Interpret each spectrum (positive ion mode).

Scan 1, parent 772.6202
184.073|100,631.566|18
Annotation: Lipid PC O-36:2 (C44H86NO7P, [M+H]+); chains and positions are not fixed. (p = 0.99). RT = 16.1 min Energy setting: 30.
Peak formulas, by exact mass: 184.073 C5H15NO4P+; 631.566 C41H75O4+ (C3H12NO3P lost)

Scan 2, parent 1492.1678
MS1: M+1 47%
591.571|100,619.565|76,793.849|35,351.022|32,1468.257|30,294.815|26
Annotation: No annotation. RT = 16.9 min Energy setting: 30.

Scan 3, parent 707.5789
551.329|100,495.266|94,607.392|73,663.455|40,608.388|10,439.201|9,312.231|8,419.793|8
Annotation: Not annotated. RT = 16.6 min Energy setting: 30.

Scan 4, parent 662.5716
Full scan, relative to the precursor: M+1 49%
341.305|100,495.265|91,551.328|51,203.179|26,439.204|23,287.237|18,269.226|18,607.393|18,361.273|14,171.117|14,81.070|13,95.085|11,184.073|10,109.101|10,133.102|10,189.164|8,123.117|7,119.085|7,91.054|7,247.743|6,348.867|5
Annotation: Ion formula probably C41H76NO5+. RT = 17.1 min Energy setting: 30.
Peak formulas, by exact mass: 81.070 C6H9+; 91.054 C7H7+; 95.085 C7H11+; 109.101 C8H13+; 119.085 C9H11+; 123.117 C9H15+; 133.102 C10H13+; 171.117 C13H15+; 184.073 C9H12O4+•; 189.164 C14H21+; 203.179 C15H23+; 269.226 C20H29+; 287.237 C20H31O+; 341.305 C21H41O3+; 361.273 C23H37O3+

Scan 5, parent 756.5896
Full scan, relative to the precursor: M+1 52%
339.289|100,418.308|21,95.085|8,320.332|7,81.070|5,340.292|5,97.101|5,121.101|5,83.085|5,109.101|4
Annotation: Lipid PE O-38:3 (C43H82NO7P, [M+H]+); chains and positions are not fixed. (p = 0.99). RT = 16.5 min Energy setting: 30.
Peak formulas, by exact mass: 81.070 C6H9+; 83.085 C6H11+; 95.085 C7H11+; 97.101 C7H13+; 109.101 C8H13+; 121.101 C9H13+; 339.289 C21H39O3+; 418.308 C22H45NO4P+

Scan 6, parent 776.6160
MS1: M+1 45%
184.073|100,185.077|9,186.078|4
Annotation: Lipid: PC 35:0 (C43H86NO8P, [M+H]+). RT = 15.9 min Energy setting: 30.
Peak formulas, by exact mass: 184.073 C5H15NO4P+

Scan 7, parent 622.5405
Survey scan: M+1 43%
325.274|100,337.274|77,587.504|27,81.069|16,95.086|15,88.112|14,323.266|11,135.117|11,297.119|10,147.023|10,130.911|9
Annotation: Composition C38H72NO5+; not identified further. (p = 0.99). RT = 15.5 min Energy setting: 30.
Peak formulas, by exact mass: 81.069 C6H9+; 95.086 C7H11+; 135.117 C10H15+; 325.274 C20H37O3+; 337.274 C21H37O3+; 587.504 C38H67O4+ (H2O + NH3 lost)

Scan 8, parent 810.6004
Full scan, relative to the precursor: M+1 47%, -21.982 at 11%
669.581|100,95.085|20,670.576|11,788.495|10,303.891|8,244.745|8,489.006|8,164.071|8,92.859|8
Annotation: Level 3: PE 41:4 | C46H84NO8P | [M+H]+. Only the total of carbons and double bonds is known. RT = 16.4 min Energy setting: 30.
Peak formulas, by exact mass: 95.085 C7H11+; 164.071 C9H10NO2+; 669.581 C44H77O4+ (C2H8NO4P lost); 670.576 C43H76NO4+ (C3H9O4P lost)

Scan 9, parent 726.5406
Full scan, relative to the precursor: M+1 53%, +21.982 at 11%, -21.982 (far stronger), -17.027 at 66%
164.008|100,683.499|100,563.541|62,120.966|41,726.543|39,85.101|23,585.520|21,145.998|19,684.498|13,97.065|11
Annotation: Ion C39H78NNaO7P+, likely [M+Na]+ of C39H78NO7P; structure open. Class: Glycerophospholipids. (p = 0.96). RT = 15.4 min Energy setting: 30.
Peak formulas, by exact mass: 85.101 C6H13+; 97.065 C6H9O+; 145.998 C2H6NNaO3P+; 164.008 C2H8NNaO4P+; 585.520 C37H70NaO3+ (C2H8NO4P lost); 683.499 C37H73NaO7P+ (C2H5N lost); 726.543 C39H78NNaO7P+ (precursor)

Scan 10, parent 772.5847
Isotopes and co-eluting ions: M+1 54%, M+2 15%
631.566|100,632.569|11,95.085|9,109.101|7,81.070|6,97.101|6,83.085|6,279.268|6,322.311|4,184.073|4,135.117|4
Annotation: Lipid: PE 38:2 (C43H82NO8P, [M+H]+). RT = 16.3 min Energy setting: 30.
Peak formulas, by exact mass: 81.070 C6H9+; 83.085 C6H11+; 95.085 C7H11+; 97.101 C7H13+; 109.101 C8H13+; 135.117 C10H15+; 279.268 C19H35O+; 631.566 C41H75O4+ (C2H8NO4P lost)

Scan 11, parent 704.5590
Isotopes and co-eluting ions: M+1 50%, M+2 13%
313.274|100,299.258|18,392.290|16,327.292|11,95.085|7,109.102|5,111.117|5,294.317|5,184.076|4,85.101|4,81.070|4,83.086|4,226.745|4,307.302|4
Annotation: Lipid PE O-34:1 (C39H78NO7P, [M+H]+); chains and positions are not fixed. (p = 0.94). RT = 16.3 min Energy setting: 30.
Peak formulas, by exact mass: 81.070 C6H9+; 83.086 C6H11+; 85.101 C6H13+; 95.085 C7H11+; 109.102 C8H13+; 111.117 C8H15+; 184.076 C12H10NO+; 299.258 C18H35O3+; 313.274 C19H37O3+; 327.292 C23H37N+•

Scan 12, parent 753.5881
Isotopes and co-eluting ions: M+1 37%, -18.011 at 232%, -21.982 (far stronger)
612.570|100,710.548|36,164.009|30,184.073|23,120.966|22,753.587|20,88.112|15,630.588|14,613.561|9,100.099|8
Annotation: Composition C41H83N2NaO6P+; not identified further. (p = 0.94). RT = 16.3 min Energy setting: 30.
Peak formulas, by exact mass: 88.112 C5H14N+; 164.009 C2H8NNaO4P+; 612.570 C39H75NNaO2+ (C2H8NO4P lost); 753.587 C41H83N2NaO6P+ (precursor)

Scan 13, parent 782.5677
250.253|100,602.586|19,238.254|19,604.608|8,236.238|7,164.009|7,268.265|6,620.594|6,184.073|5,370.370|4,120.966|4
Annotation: Lipid PE 37:1 (C42H82NO8P, [M+Na]+); chains and positions are not fixed. This ion alone may not settle the call. (p = 0.91). RT = 16.8 min Energy setting: 30.
Peak formulas, by exact mass: 164.009 C2H8NNaO4P+; 250.253 C17H32N+; 602.586 C40H76NO2+ (C2H6NaO6P lost); 620.594 C38H79NNaO3+ (C4H3O5P lost)

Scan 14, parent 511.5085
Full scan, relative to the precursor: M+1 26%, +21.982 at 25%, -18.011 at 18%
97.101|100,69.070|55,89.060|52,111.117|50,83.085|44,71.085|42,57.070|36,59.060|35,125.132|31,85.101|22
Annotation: Ion formula probably C33H67O3+. (p = 0.78). RT = 16.0 min Energy setting: 30.
Peak formulas, by exact mass: 57.070 C4H9+; 69.070 C5H9+; 71.085 C5H11+; 83.085 C6H11+; 85.101 C6H13+; 97.101 C7H13+; 111.117 C8H15+; 125.132 C9H17+

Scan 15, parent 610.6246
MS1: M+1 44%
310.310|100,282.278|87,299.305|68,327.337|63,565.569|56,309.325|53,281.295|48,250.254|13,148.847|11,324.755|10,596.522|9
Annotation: Best formula C38H79N3O2 as [M+H]+; not identified further. RT = 16.7 min Energy setting: 30.
Peak formulas, by exact mass: 281.295 C18H37N2+; 282.278 C18H36NO+; 299.305 C18H39N2O+; 309.325 C20H41N2+; 310.310 C20H40NO+; 327.337 C20H43N2O+

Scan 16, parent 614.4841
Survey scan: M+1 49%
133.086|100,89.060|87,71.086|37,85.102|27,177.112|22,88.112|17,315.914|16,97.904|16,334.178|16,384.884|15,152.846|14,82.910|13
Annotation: Ion C31H68NO10+, likely [M+NH4]+ of C31H64O10; structure open. (p = 0.93). RT = 15.5 min Energy setting: 30.
Ranked candidates for C31H64O10 [M+NH4]+: CCCCCCCCCCCCCOCCOCCOCCOCCOCCOCCOCCOCCOCCO, p=46%; other, p=54%
Peak formulas, by exact mass: 71.086 C5H11+; 85.102 C6H13+; 89.060 C4H9O2+; 133.086 C6H13O3+; 177.112 C8H17O4+

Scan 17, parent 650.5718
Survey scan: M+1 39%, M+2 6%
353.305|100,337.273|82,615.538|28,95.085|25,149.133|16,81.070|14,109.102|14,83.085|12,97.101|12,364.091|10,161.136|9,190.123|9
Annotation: Ion C40H76NO5+, likely [M+NH4]+ of C40H72O5; structure open. (p = 0.98). RT = 16.9 min Energy setting: 30.
Peak formulas, by exact mass: 81.070 C6H9+; 83.085 C6H11+; 95.085 C7H11+; 97.101 C7H13+; 109.102 C8H13+; 149.133 C11H17+; 190.123 C12H16NO+; 337.273 C21H37O3+; 353.305 C22H41O3+

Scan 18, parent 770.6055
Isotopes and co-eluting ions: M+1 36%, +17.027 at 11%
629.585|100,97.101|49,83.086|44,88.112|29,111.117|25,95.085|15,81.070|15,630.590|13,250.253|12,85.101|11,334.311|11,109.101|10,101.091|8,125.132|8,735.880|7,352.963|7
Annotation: Ion C44H85NO7P+, likely [M+H]+ of C44H84NO7P; structure open. (p = 0.96). RT = 16.6 min Energy setting: 30.
Peak formulas, by exact mass: 81.070 C6H9+; 83.086 C6H11+; 85.101 C6H13+; 88.112 C5H14N+; 95.085 C7H11+; 97.101 C7H13+; 109.101 C8H13+; 111.117 C8H15+; 125.132 C9H17+; 250.253 C17H32N+; 334.311 C22H40NO+; 629.585 C42H77O3+ (C2H8NO4P lost)

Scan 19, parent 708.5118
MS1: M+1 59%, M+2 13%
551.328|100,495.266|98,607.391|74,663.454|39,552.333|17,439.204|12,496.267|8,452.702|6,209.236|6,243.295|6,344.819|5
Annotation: Unassigned. RT = 15.6 min Energy setting: 30.

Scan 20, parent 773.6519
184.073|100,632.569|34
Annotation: Lipid SM 39:1;O2 (C44H89N2O6P, [M+H]+); chains and positions are not fixed. (p = 0.94). RT = 16.4 min Energy setting: 30.
Peak formulas, by exact mass: 184.073 C5H15NO4P+

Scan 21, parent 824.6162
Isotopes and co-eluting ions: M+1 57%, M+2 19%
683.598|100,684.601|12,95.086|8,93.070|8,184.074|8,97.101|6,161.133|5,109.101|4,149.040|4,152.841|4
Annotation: Composition C47H87NO8P+; not identified further. Class: Glycerophospholipids. (p = 1.00). RT = 17.0 min Energy setting: 30.
Peak formulas, by exact mass: 93.070 C7H9+; 95.086 C7H11+; 97.101 C7H13+; 109.101 C8H13+; 683.598 C45H79O4+ (C2H8NO4P lost)

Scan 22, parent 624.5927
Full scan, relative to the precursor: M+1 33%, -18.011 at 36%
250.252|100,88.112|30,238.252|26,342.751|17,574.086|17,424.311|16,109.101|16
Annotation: Composition C39H78NO4+; not identified further. (p = 0.93). RT = 16.1 min Energy setting: 30.
Peak formulas, by exact mass: 88.112 C5H14N+; 109.101 C8H13+; 238.252 C16H32N+; 250.252 C17H32N+

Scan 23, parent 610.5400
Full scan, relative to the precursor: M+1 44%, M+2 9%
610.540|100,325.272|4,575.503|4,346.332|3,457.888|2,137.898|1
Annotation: DG 17:1_17:1, C37H68O5, [M+NH4]+; diacylglycerol by its class-specific fragments. RT = 16.3 min Energy setting: 30.
Peak formulas, by exact mass: 325.272 C20H37O3+; 575.503 C37H67O4+ (H2O + NH3 lost); 610.540 C37H72NO5+ (precursor)

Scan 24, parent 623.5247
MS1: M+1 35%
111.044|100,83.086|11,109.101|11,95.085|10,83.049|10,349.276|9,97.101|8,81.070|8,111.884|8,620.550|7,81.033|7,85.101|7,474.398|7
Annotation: Ion formula probably C38H71O6+. (p = 0.89). RT = 15.9 min Energy setting: 30.
Peak formulas, by exact mass: 81.033 C5H5O+; 81.070 C6H9+; 83.049 C5H7O+; 83.086 C6H11+; 85.101 C6H13+; 95.085 C7H11+; 97.101 C7H13+; 109.101 C8H13+; 111.044 C6H7O2+

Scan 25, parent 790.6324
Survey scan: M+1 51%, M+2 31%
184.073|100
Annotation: Level 3: PC 36:0 | C44H88NO8P | [M+H]+. RT = 16.3 min Energy setting: 30.
Peak formulas, by exact mass: 184.073 C5H15NO4P+

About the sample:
Species: Caenorhabditis elegans
Mass spectrometer: Thermo Orbitrap ID-X Tribrid
Study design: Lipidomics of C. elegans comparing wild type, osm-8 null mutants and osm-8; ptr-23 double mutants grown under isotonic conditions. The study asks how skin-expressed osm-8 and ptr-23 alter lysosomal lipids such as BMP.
Sample metadata: genotype: osm-8(dr170) mutant; time: day 1 adult; material: whole worms (day 1 adults); medium: NGM plates with OP50, 51 mM NaCl; method: positive mode lipidomics, C18
Project: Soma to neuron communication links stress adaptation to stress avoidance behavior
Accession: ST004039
